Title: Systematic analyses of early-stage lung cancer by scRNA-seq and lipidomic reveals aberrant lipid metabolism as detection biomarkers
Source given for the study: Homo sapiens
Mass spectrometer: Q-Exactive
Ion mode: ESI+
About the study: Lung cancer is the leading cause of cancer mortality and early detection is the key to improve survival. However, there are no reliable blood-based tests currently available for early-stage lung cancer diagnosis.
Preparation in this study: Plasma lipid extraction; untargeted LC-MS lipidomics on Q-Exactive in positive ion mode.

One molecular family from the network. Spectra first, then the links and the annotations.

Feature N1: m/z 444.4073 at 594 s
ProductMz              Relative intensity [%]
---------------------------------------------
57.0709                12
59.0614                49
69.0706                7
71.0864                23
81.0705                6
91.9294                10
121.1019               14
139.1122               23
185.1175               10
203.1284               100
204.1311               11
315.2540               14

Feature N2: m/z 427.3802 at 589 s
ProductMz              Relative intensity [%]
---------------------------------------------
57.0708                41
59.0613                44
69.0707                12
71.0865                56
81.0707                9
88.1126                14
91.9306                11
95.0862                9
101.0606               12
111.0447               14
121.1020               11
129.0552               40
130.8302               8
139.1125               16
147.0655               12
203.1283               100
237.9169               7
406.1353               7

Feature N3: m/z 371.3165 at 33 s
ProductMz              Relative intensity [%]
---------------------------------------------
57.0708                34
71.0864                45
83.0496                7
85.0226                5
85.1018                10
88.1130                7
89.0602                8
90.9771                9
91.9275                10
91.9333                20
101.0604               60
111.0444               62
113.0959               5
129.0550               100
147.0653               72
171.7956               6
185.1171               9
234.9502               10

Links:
N2 - N3: 56.0638 (+C4H8)
N1 - N2: 17.0270 (+H3N)

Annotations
N3: [M+H]+ of C22H42O4. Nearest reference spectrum Di(2-ethylhexyl) adipate, C(CCC(=O)OCC(CC)CCCC)CC(=O)OCC(CC)CCCC; the fit is partial, so an isomer is as likely.
N2: Likely formula C26H50O4 ([M+H]+, ion C26H51O4+). Estimated probability 0.99.
N1: Peaks explained: 203.1284 C10H19O4+, 139.1122 C9H15O+, 71.0864 C5H11+. Likely formula C26H50O4 ([M+NH4]+, ion C26H54NO4+). Estimated probability 0.93.
